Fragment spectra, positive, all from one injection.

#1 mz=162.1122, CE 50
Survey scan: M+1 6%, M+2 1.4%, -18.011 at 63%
43.0178  116 C2H3O+
60.0808  301 C3H10N+
85.0283  144 C4H5O2+
102.0913  130 C5H12NO+
103.0390  271 C4H7O3+
117.8497  53
162.1125  999 C7H16NO3+ (precursor)
Assignment: Composition C7H16NO3+; not identified further. RT = 8.3 min

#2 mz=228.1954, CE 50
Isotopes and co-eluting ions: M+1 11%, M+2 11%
55.0545  999 C4H7+
79.0326  818
95.0858  937 C7H11+
Assignment: Composition C13H26NO2+; not identified further. RT = 8.3 min

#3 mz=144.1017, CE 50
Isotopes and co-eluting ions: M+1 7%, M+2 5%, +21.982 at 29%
58.0651  327 C3H8N+
59.0729  226
72.0807  240 C4H10N+
98.0600  62 C5H8NO+
100.1118  41 C6H14N+
144.1017  999 C7H14NO2+ (precursor)
Assignment: Composition C7H14NO2+; not identified further. RT = 8.3 min

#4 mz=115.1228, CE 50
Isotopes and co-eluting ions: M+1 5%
44.0495  46 C2H6N+
55.0542  200 C4H7+
57.0574  22
70.0651  97 C4H8N+
72.0807  999 C4H10N+
98.0964  40
115.1232  70 C6H15N2+ (precursor)
Assignment: Ion C6H15N2+, likely [M+H]+ of C6H14N2; structure open. RT = 8.3 min.
Possible structures for C6H14N2 [M+H]+ (probability): 5% 2,4,5-trimethylimidazolidine, CC1NC(C)C(C)N1; 4% 2-methyl-1,3-diazepane, CC1NCCCCN1; 4% N'-ethenylbutane-1,4-diamine, C=CNCCCCN; 3% 2-(aziridin-1-yl)-2-methylpropan-1-amine, CC(C)(CN)N1CC1; 84% something else

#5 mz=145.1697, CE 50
58.0651  652 C3H8N+
100.0758  286
100.1122  999 C6H14N+
121.9661  299
Assignment: Ion C8H21N2+, likely [M+H]+ of C8H20N2; structure open. RT = 8.3 min.
Possible structures for C8H20N2 [M+H]+ (probability): 12% 1-N,1-N,3-N,3-N-tetramethylbutane-1,3-diamine, CC(CCN(C)C)N(C)C; 3% 1-N,3-N-diethylbutane-1,3-diamine, CCNCCC(C)NCC; 85% something else

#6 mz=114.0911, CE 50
43.0177  87 C2H3O+
44.0494  999 C2H6N+
58.0653  101 C3H8N+
72.0806  371 C4H10N+
77.9949  64
86.0602  121 C4H8NO+
114.0910  530 C6H12NO+ (precursor)
Assignment: Composition C6H12NO+; not identified further. RT = 8.3 min

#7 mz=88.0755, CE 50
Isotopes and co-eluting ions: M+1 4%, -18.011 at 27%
43.0179  225 C2H3O+
70.0650  670 C4H8N+
71.0491  81 C4H7O+
83.9945  75
88.0755  999 C4H10NO+ (precursor)
Assignment: Composition C4H10NO+; not identified further. Possibly formed in the source. RT = 8.3 min

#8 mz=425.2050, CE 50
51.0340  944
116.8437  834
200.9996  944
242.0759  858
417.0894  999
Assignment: No confident match or formula. RT = 8.3 min

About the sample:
Instrument: Thermo Orbitrap Exploris 240
This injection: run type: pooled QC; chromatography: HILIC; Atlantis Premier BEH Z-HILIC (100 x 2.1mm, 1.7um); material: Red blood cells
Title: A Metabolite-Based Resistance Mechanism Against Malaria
